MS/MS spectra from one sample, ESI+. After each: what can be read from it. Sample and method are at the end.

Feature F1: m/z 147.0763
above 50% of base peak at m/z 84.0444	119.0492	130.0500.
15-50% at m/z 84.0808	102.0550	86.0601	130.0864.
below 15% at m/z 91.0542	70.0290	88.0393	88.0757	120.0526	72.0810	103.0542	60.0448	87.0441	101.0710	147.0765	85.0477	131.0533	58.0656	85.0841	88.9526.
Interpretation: The ion is C5H11N2O3+. tR 0.3 min.

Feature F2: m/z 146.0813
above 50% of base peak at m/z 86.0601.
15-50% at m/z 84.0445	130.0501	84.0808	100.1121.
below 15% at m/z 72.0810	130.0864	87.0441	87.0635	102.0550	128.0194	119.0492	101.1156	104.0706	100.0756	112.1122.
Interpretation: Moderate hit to 4-acetamidobutanoate, CC(=O)NCCCC(=O)O; C6H11NO3 as [M+H]+. The formula is firmer than the structure. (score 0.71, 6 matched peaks). tR 0.4 min.

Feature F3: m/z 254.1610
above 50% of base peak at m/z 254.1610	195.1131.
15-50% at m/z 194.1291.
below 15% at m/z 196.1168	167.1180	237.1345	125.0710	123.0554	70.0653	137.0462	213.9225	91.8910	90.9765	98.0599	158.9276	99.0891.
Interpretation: The ion is C11H20N5O2+. tR 0.4 min.

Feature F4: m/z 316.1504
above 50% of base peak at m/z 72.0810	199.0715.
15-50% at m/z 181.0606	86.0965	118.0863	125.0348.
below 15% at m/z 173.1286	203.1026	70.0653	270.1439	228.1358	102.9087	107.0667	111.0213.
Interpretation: C13H22N3O6+; most likely C13H21N3O6 as [M+H]+. No structure assigned. tR 0.7 min.

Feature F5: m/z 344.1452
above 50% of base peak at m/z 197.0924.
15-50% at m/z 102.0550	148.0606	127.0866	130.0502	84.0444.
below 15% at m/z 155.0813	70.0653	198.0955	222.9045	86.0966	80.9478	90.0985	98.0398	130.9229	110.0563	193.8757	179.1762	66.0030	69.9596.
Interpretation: C14H22N3O7+; most likely C14H21N3O7 as [M+H]+. No structure assigned. tR 0.7 min.

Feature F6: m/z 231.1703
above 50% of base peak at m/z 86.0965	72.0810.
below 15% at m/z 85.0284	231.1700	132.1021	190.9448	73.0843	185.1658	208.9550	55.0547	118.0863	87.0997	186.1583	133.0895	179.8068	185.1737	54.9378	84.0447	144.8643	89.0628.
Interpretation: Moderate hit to ValylIsoleucine, CCC(C)C(NC(=O)C(N)C(C)C)C(=O)O; C11H22N2O3 as [M+H]+. The formula is firmer than the structure. Alternative with the same formula: Leucylvaline (CC(C)CC(N)C(=O)NC(C(=O)O)C(C)C). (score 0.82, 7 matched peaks). tR 0.8 min.

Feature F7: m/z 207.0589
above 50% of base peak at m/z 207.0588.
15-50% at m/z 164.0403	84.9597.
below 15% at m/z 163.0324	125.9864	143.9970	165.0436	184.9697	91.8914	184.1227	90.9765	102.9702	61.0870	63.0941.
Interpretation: No confident match or formula. tR 2.0 min.

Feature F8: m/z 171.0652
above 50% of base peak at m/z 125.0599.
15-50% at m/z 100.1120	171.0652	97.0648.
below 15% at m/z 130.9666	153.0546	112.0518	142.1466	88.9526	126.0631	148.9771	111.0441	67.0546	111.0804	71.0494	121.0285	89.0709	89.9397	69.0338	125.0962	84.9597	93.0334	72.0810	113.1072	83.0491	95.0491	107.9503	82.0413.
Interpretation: C8H11O4+; most likely C8H10O4 as [M+H]+. No structure assigned. tR 2.4 min.
Chance of each structure for C8H10O4 [M+H]+: Penicillic acid, C=C(C)C(=O)C(=CC(=O)O)OC 14%; 5-hydroxy-4-methoxy-5-prop-1-en-2-ylfuran-2-one, C=C(C)C1(O)OC(=O)C=C1OC 6%; other 80%

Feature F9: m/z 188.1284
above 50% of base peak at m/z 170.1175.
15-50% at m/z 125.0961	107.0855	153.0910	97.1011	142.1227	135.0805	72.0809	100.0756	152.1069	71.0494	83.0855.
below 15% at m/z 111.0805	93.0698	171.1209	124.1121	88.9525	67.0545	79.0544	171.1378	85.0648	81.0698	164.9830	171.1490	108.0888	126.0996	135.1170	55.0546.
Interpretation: C9H18NO3+; most likely C9H17NO3 as [M+H]+. No structure assigned. tR 2.5 min.
Chance of each structure for C9H17NO3 [M+H]+: 9-amino-9-oxononanoic acid, NC(=O)CCCCCCCC(=O)O 52%; 8-amino-7-oxononanoic acid, CC(N)C(=O)CCCCCC(=O)O 7%; 8-amino-2-methyl-8-oxooctanoic acid, CC(CCCCCC(N)=O)C(=O)O 5%; other 36%

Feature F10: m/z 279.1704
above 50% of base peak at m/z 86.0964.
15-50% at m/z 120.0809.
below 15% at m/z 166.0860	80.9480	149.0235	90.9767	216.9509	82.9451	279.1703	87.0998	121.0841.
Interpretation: C15H23N2O3+; most likely C15H22N2O3 as [M+H]+. No structure assigned. Likely class: Carboxylic acids and derivatives. tR 2.6 min.
Chance of each structure for C15H22N2O3 [M+H]+: H-Leu-Phe-OH, CC(C)CC(N)C(=O)NC(Cc1ccccc1)C(=O)O 21%; H-Ile-Phe, CCC(C)C(N)C(=O)NC(Cc1ccccc1)C(=O)O 12%; other 67%

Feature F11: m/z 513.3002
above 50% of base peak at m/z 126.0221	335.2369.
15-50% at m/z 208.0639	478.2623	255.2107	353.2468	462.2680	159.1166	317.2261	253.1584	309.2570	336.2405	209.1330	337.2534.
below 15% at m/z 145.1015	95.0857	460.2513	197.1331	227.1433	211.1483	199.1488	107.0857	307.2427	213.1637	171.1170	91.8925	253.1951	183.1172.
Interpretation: The ion is C26H45N2O6S+. This ion alone may not settle the call. tR 3.5 min.

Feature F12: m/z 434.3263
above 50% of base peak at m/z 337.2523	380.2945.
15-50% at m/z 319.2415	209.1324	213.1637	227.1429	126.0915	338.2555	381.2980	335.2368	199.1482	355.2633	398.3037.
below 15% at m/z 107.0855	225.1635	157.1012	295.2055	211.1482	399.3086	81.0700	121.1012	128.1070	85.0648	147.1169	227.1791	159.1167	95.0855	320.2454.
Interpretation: The ion is C26H44NO4+. tR 3.6 min.

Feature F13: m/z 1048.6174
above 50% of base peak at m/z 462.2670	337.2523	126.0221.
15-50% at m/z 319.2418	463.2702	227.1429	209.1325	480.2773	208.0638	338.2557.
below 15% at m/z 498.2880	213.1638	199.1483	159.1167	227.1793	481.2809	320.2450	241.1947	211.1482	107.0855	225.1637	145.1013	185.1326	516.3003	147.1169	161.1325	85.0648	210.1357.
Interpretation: The ion is C52H94N3O14S2+. This ion alone may not settle the call. tR 3.6 min.

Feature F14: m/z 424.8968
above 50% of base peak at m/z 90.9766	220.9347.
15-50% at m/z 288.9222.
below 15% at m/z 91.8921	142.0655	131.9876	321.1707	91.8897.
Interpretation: No confident match or formula. tR 4.0 min.

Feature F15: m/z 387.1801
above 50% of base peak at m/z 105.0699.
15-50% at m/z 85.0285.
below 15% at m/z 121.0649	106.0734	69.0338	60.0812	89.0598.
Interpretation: Ion formula probably C22H27O6+. tR 4.4 min.

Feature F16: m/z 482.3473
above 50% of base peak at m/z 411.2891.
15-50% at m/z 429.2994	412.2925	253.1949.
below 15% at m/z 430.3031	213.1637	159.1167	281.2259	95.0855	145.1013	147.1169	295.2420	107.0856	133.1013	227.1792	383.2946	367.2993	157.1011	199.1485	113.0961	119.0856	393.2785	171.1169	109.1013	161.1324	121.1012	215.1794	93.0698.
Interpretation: Level 3: related to the [M+NH4]+ ion of trihydroxycholestanoic acid, CC(CCCC(C)C1CCC2C3C(O)CC4CC(O)CCC4(C)C3CC(O)C12C)C(=O)O, with +O -H2 (+13.9793 Da). Likely C27H44O6, observed as [M+NH4]+. Probably CH2 oxidized to a carbonyl; the site is not known. The scaffold is a hypothesis. tR 4.5 min.

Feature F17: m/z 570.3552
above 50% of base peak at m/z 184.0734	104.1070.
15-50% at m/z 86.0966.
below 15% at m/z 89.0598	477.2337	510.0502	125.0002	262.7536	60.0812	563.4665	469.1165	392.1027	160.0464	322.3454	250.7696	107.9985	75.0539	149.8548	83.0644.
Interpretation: Level 3: LPC 22:5 | C30H52NO7P | [M+H]+. tR 5.2 min.

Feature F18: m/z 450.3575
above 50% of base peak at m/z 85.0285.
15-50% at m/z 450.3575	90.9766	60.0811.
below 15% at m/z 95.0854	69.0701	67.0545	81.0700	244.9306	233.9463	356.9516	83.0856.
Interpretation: The ion is C27H48NO4+. tR 5.4 min.

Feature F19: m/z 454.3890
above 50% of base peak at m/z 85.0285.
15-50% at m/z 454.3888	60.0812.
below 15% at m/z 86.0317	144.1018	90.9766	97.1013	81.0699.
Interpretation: The ion is C27H52NO4+. tR 5.9 min.

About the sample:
Sample origin: Mus sp.
MS platform: Q Exactive
Preparation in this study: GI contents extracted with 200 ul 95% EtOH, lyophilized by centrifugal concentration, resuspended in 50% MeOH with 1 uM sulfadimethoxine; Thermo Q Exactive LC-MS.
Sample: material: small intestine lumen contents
Title: Mice GI lumen contents
